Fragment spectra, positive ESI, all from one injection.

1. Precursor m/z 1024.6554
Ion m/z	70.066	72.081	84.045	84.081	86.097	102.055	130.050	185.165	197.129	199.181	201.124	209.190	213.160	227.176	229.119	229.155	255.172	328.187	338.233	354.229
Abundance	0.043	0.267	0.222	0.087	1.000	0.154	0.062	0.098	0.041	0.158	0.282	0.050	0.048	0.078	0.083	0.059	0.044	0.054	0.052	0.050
Composition C51H90N7O14+; not identified further. Likely class: Peptidomimetics. Observed at 650 s.
Peaks:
70.066 C4H8N+
72.081 C4H10N+
84.045 C4H6NO+
84.081 C5H10N+
86.097 C5H12N+
102.055 C4H8NO2+
130.050 C5H8NO3+
185.165 C10H21N2O+
197.129 C10H17N2O2+
199.181 C11H23N2O+
201.124 C9H17N2O3+
209.190 C14H25O+
213.160 C11H21N2O2+
227.176 C12H23N2O2+
229.119 C10H17N2O4+
229.155 C11H21N2O3+
255.172 C13H23N2O3+
328.187 C15H26N3O5+
338.233 C19H32NO4+

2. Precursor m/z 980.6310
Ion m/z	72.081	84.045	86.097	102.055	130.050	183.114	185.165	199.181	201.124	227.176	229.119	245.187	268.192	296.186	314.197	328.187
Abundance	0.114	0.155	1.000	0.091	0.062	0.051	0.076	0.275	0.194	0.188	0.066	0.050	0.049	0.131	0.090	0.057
Level 3: related to the [M+H]+ ion of Surfactin B, CC(C)CCCCCCCCC1CC(=O)NC(CCC(=O)O)C(=O)NC(CC(C)C)C(=O)NC(CC(C)C)C(=O)NC(C(C)C)C(=O)NC(CC(=O)O)C(=O)NC(CC(C)C)C(=O)NC(CC(C)C)C(=O)O1, with -C3H6 (-42.0470 Da). So [M+H]+ of C49H85N7O13. Most simply C3H6 fewer (shorter chain), position undetermined. Observed at 646 s.
Peaks:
84.045 C4H6NO+
86.097 C5H12N+
102.055 C4H8NO2+
130.050 C5H8NO3+
183.114 C9H15N2O2+
185.165 C10H21N2O+
199.181 C11H23N2O+
201.124 C9H17N2O3+
227.176 C12H23N2O2+
229.119 C10H17N2O4+
245.187 C12H25N2O3+
268.192 C15H26NO3+
296.186 C16H26NO4+
328.187 C15H26N3O5+

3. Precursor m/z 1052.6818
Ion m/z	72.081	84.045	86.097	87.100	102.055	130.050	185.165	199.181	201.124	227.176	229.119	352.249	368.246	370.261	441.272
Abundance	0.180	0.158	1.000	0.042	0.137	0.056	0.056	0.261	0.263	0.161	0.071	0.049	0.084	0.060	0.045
Likely formula C53H90N6O14 ([M+NH4]+, ion C53H94N7O14+). Likely class: Peptidomimetics. Observed at 649 s.
Peaks:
72.081 C4H10N+
84.045 C4H6NO+
86.097 C5H12N+
102.055 C4H8NO2+
130.050 C5H8NO3+
185.165 C10H21N2O+
199.181 C11H23N2O+
201.124 C9H17N2O3+
227.176 C12H23N2O2+
229.119 C10H17N2O4+

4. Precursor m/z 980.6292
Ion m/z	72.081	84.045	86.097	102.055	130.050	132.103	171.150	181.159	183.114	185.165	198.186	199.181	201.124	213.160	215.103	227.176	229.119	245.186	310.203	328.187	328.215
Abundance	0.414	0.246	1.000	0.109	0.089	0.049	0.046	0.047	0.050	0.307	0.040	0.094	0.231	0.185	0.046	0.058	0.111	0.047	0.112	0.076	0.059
Composition C49H86N7O13+; not identified further. Likely class: Peptidomimetics. Observed at 651 s.
Peaks:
72.081 C4H10N+
84.045 C4H6NO+
86.097 C5H12N+
102.055 C4H8NO2+
130.050 C5H8NO3+
132.103 C6H14NO2+
171.150 C9H19N2O+
181.159 C12H21O+
183.114 C9H15N2O2+
185.165 C10H21N2O+
198.186 C12H24NO+
199.181 C11H23N2O+
201.124 C9H17N2O3+
213.160 C11H21N2O2+
215.103 C9H15N2O4+
227.176 C12H23N2O2+
229.119 C10H17N2O4+
245.186 C12H25N2O3+
328.187 C15H26N3O5+

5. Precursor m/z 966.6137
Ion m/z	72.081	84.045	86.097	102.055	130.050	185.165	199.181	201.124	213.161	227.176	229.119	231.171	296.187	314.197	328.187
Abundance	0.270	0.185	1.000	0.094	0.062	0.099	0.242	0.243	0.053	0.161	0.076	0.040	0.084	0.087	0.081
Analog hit: Surfactin B | CC(C)CCCCCCCCC1CC(=O)NC(CCC(=O)O)C(=O)NC(CC(C)C)C(=O)NC(CC(C)C)C(=O)NC(C(C)C)C(=O)NC(CC(=O)O)C(=O)NC(CC(C)C)C(=O)NC(CC(C)C)C(=O)O1 | [M+H]+ | delta -56.0626 | -C4H8. Formula C48H83N7O13, [M+H]+. The link is tentative. Observed at 646 s.
Peaks:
84.045 C4H6NO+
86.097 C5H12N+
102.055 C4H8NO2+
130.050 C5H8NO3+
185.165 C10H21N2O+
199.181 C11H23N2O+
201.124 C9H17N2O3+
213.161 C11H21N2O2+
227.176 C12H23N2O2+
229.119 C10H17N2O4+
328.187 C15H26N3O5+

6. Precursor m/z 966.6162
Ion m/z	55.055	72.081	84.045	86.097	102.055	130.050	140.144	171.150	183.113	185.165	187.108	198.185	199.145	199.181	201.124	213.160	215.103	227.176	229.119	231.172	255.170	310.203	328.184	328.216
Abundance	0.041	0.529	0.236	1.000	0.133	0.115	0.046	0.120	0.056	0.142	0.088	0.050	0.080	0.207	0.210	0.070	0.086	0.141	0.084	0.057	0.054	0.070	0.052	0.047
Composition C48H84N7O13+; not identified further. Likely class: Peptidomimetics. Observed at 650 s.
Peaks:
55.055 C4H7+
72.081 C4H10N+
84.045 C4H6NO+
86.097 C5H12N+
102.055 C4H8NO2+
130.050 C5H8NO3+
140.144 C9H18N+
171.150 C9H19N2O+
183.113 C9H15N2O2+
185.165 C10H21N2O+
187.108 C8H15N2O3+
198.185 C12H24NO+
199.145 C10H19N2O2+
199.181 C11H23N2O+
201.124 C9H17N2O3+
213.160 C11H21N2O2+
215.103 C9H15N2O4+
227.176 C12H23N2O2+
229.119 C10H17N2O4+
231.172 C11H23N2O3+
255.170 C13H23N2O3+
328.184 C10H26N5O7+

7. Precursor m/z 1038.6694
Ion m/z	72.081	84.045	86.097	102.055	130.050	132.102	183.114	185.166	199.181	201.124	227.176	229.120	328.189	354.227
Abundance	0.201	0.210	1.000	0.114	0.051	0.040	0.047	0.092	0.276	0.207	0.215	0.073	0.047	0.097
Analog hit: Surfactin B | CC(C)CCCCCCCCC1CC(=O)NC(CCC(=O)O)C(=O)NC(CC(C)C)C(=O)NC(CC(C)C)C(=O)NC(C(C)C)C(=O)NC(CC(=O)O)C(=O)NC(CC(C)C)C(=O)NC(CC(C)C)C(=O)O1 | [M+H]+ | delta +15.9949 | +O. Ion C52H92N7O14+, neutral C52H91N7O14. Treat the relationship as a lead only. Observed at 642 s.
Peaks:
84.045 C4H6NO+
86.097 C5H12N+
102.055 C4H8NO2+
130.050 C5H8NO3+
132.102 C6H14NO2+
183.114 C9H15N2O2+
185.166 C10H21N2O+
199.181 C11H23N2O+
201.124 C9H17N2O3+
227.176 C12H23N2O2+

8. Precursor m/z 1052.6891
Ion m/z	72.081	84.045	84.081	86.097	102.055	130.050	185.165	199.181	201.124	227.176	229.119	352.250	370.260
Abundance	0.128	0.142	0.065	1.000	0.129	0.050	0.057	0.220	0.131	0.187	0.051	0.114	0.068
Likely formula C53H90N6O14 ([M+NH4]+, ion C53H94N7O14+). Likely class: Peptidomimetics. Observed at 651 s.
Peaks:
72.081 C4H10N+
84.045 C4H6NO+
84.081 C5H10N+
86.097 C5H12N+
102.055 C4H8NO2+
130.050 C5H8NO3+
185.165 C10H21N2O+
199.181 C11H23N2O+
201.124 C9H17N2O3+
227.176 C12H23N2O2+
229.119 C10H17N2O4+

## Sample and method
Source given for the study: AH 48
Mass spectrometer: Q Exactive
Data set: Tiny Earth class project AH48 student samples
